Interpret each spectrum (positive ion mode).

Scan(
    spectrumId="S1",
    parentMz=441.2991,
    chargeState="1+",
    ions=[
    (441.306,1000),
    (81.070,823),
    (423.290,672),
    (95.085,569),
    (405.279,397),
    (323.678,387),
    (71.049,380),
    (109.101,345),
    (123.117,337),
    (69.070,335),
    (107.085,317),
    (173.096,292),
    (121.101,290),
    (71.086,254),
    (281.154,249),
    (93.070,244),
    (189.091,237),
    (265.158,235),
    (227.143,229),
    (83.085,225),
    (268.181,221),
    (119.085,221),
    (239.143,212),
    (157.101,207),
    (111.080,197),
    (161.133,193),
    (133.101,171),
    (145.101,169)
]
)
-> Unassigned. Elutes at 5.8 min.

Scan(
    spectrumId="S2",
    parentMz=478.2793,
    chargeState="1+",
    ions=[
    (95.049,1000,"C6H7O+"),
    (189.164,430,"C14H21+"),
    (264.159,387,"C15H22NO3+"),
    (135.117,349,"C10H15+"),
    (442.258,319,"C26H36NO5+ (loss of 2 H2O)"),
    (67.054,290,"C5H7+"),
    (170.117,287,"C9H16NO2+"),
    (306.279,243,"C20H36NO+ (loss of C6H4O6)"),
    (119.085,226,"C9H11+"),
    (460.269,226,"C26H38NO6+ (loss of H2O)"),
    (437.192,203),
    (121.101,202,"C9H13+"),
    (133.101,196,"C10H13+"),
    (107.085,184,"C8H11+"),
    (95.085,181,"C7H11+"),
    (81.070,176,"C6H9+"),
    (161.132,172,"C12H17+"),
    (195.101,153,"C11H15O3+"),
    (93.070,151,"C7H9+"),
    (109.101,149,"C8H13+"),
    (414.263,136,"C25H36NO4+ (loss of CH2O2 + H2O)"),
    (314.210,129,"C20H28NO2+ (loss of C6H12O5)"),
    (396.252,120,"C25H34NO3+ (loss of CH6O4)"),
    (147.117,119,"C11H15+"),
    (182.118,115,"C10H16NO2+"),
    (105.070,114,"C8H9+"),
    (151.075,113,"C9H11O2+"),
    (159.117,113,"C12H15+")
]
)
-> C26H40NO7+; most likely C26H39NO7 as [M+H]+. No structure assigned. (p = 0.85). Elutes at 5.8 min.

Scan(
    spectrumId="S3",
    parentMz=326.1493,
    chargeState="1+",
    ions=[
    (280.144,1000,"C17H18N3O+ (loss of CH2O2)"),
    (326.149,465,"C18H20N3O3+ precursor"),
    (213.066,292,"C12H9N2O2+ (loss of C6H11NO)"),
    (185.071,264,"C11H9N2O+ (loss of C7H11NO2)"),
    (281.147,97)
]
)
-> C18H20N3O3+; most likely C18H19N3O3 as [M+H]+. No structure assigned. (p = 0.99). Elutes at 5.9 min.
Ranked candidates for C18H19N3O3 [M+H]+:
  CCC(C)C(NC(=O)c1cc2c(cn1)[nH]c1ccccc12)C(=O)O, p=5%
  CC(C)CC(NC(=O)c1nccc2c1[nH]c1ccccc12)C(=O)O (in silico), p=4%
  CC(C)CC(NC(=O)c1cc2c(cn1)[nH]c1ccccc12)C(=O)O, p=3%
  none of these, p=88%

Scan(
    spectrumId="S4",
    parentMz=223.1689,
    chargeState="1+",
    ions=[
    (149.096,1000,"C10H13O+ (loss of C4H10O)"),
    (183.101,638),
    (167.107,547,"C10H15O2+ (loss of C4H8)"),
    (121.101,353,"C9H13+ (loss of C5H10O2)"),
    (131.085,317),
    (181.086,282),
    (93.070,254,"C7H9+ (loss of C7H14O2)"),
    (81.070,232,"C6H9+ (loss of C8H14O2)"),
    (111.044,147,"C6H7O2+ (loss of C8H16)"),
    (57.070,135,"C4H9+ (loss of C10H14O2)"),
    (159.969,124),
    (79.054,113,"C6H7+ (loss of C8H16O2)"),
    (113.964,112),
    (205.086,104),
    (141.959,98),
    (182.985,76),
    (107.085,74,"C8H11+ (loss of C6H12O2)"),
    (107.049,67,"C7H7O+ (loss of C7H16O)"),
    (149.060,60),
    (150.100,58),
    (105.070,57,"C8H9+ (loss of C6H14O2)"),
    (67.054,54,"C5H7+ (loss of C9H16O2)"),
    (145.065,53),
    (95.085,53,"C7H11+ (loss of C7H12O2)"),
    (91.054,49,"C7H7+ (loss of C7H16O2)"),
    (131.974,46),
    (135.080,45,"C9H11O+ (loss of C5H12O)"),
    (165.091,45,"C10H13O2+ (loss of C4H10)")
]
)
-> C14H23O2+; most likely C14H22O2 as [M+H]+. No structure assigned. (p = 0.92). Elutes at 5.9 min.

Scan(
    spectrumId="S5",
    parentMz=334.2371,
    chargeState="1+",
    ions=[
    (316.226,1000,"C20H30NO2+ (loss of H2O)"),
    (243.174,788,"C17H23O+ (loss of C3H9NO2)"),
    (147.117,330,"C11H15+ (loss of C9H17NO3)"),
    (100.039,286,"C4H6NO2+"),
    (261.185,250,"C17H25O2+ (loss of C3H7NO)"),
    (161.132,239,"C12H17+ (loss of C8H15NO3)"),
    (225.163,231,"C17H21+ (loss of C3H11NO3)"),
    (334.237,223,"C20H32NO3+ precursor"),
    (171.117,187,"C13H15+ (loss of C7H17NO3)"),
    (220.169,163,"C14H22NO+ (loss of C6H10O2)"),
    (285.185,152,"C19H25O2+ (loss of CH7NO)"),
    (244.173,114),
    (317.230,111),
    (189.127,107,"C13H17O+ (loss of C7H15NO2)"),
    (187.148,95,"C14H19+ (loss of C6H13NO3)"),
    (241.195,91,"C18H25+ (loss of C2H7NO3)"),
    (145.101,87,"C11H13+ (loss of C9H19NO3)"),
    (236.164,78,"C14H22NO2+ (loss of C6H10O)"),
    (155.085,78,"C12H11+ (loss of C8H21NO3)"),
    (105.070,76,"C8H9+"),
    (257.190,72,"C18H25O+ (loss of C2H7NO2)"),
    (298.216,71,"C20H28NO+ (loss of 2 H2O)"),
    (239.179,68,"C18H23+ (loss of C2H9NO3)"),
    (135.080,64,"C9H11O+ (loss of C11H21NO2)"),
    (303.195,63,"C19H27O3+ (loss of CH5N)"),
    (119.085,60,"C9H11+"),
    (169.101,60,"C13H13+ (loss of C7H19NO3)"),
    (259.205,58,"C18H27O+ (loss of C2H5NO2)")
]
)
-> Composition C20H32NO3+; not identified further. (p = 0.99). Elutes at 5.9 min.

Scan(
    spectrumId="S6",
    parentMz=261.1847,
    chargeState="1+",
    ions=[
    (189.127,1000,"C13H17O+ (loss of C4H8O)"),
    (161.132,613,"C12H17+ (loss of C5H8O2)"),
    (105.070,320,"C8H9+ (loss of C9H16O2)"),
    (91.054,186,"C7H7+ (loss of C10H18O2)"),
    (261.185,166,"C17H25O2+ precursor"),
    (119.085,159,"C9H11+ (loss of C8H14O2)"),
    (201.164,117,"C15H21+ (loss of C2H4O2)"),
    (243.174,82,"C17H23O+ (loss of H2O)"),
    (145.101,79,"C11H13+ (loss of C6H12O2)"),
    (177.091,77,"C11H13O2+ (loss of C6H12)"),
    (190.131,73),
    (205.085,70),
    (95.085,58,"C7H11+ (loss of C10H14O2)"),
    (162.136,46)
]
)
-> Composition C17H25O2+; not identified further. Class: Prenol lipids. (p = 1.00) Possibly an in-source product of S5. Elutes at 6.0 min.

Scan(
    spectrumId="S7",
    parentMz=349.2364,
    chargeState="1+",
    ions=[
    (349.237,1000,"C21H33O4+ precursor"),
    (121.101,705,"C9H13+"),
    (331.226,673,"C21H31O3+ (loss of H2O)"),
    (93.070,617,"C7H9+"),
    (95.085,592,"C7H11+"),
    (57.034,483),
    (81.070,454,"C6H9+"),
    (121.065,402,"C8H9O+"),
    (109.101,358,"C8H13+"),
    (135.117,336,"C10H15+"),
    (133.101,319,"C10H13+"),
    (107.085,311,"C8H11+"),
    (119.085,281,"C9H11+"),
    (67.054,266,"C5H7+"),
    (147.117,266,"C11H15+"),
    (145.101,232,"C11H13+"),
    (155.106,229),
    (195.101,207),
    (275.200,203,"C18H27O2+ (loss of C3H6O2)"),
    (105.070,194,"C8H9+"),
    (159.117,192,"C12H15+ (loss of C9H18O4)"),
    (79.054,191,"C6H7+"),
    (69.070,188,"C5H9+"),
    (91.054,185,"C7H7+"),
    (131.086,179,"C10H11+"),
    (111.080,177,"C7H11O+"),
    (313.214,174),
    (97.065,156,"C6H9O+")
]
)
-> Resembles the [M+H-2H2O]+ spectrum of FA 18:2;O3 (m/z 293.2111); the precursor differs by +C3H4O. Ion formula C21H33O4+. The scaffold is a hypothesis. Elutes at 6.0 min.

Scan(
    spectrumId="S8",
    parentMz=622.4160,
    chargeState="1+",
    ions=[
    (194.117,1000,"C11H16NO2+"),
    (467.322,871,"C24H43N4O5+ (loss of C8H13NO2)"),
    (495.317,729,"C25H43N4O6+ (loss of C7H13NO)"),
    (128.070,483,"C6H10NO2+"),
    (622.417,457,"C32H56N5O7+ precursor"),
    (171.113,338,"C8H15N2O2+"),
    (72.081,312,"C4H10N+"),
    (208.133,272,"C12H18NO2+"),
    (368.254,189,"C19H34N3O4+"),
    (100.112,188,"C6H14N+"),
    (114.055,179,"C5H8NO2+"),
    (100.076,178,"C5H10NO+"),
    (354.238,160,"C18H32N3O4+"),
    (189.123,149,"C8H17N2O3+"),
    (285.180,130,"C14H25N2O4+"),
    (468.325,128),
    (212.128,125,"C11H18NO3+"),
    (496.320,106),
    (227.175,103,"C12H23N2O2+"),
    (255.170,99,"C13H23N2O3+"),
    (58.065,98,"C3H8N+"),
    (157.097,96,"C7H13N2O2+"),
    (283.166,82,"C14H23N2O4+"),
    (224.165,69,"C13H22NO2+"),
    (186.113,58,"C9H16NO3+"),
    (70.065,54,"C4H8N+"),
    (166.122,50,"C10H16NO+"),
    (382.274,47,"C25H36NO2+")
]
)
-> C32H56N5O7+; most likely C32H55N5O7 as [M+H]+. No structure assigned. Class: Peptidomimetics. (p = 1.00). Elutes at 6.0 min.

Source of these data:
Organism or sample type: Alternaria
Mass spectrometer: Q Exactive
Preparation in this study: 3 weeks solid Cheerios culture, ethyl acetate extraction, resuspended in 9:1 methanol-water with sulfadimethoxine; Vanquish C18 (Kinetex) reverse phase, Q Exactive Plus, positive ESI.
Extract: ethyl acetate
Time: 3 weeks
Material: fungal culture extract
Method: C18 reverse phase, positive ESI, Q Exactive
Project: Chemical and Genetic Fungal Diversity
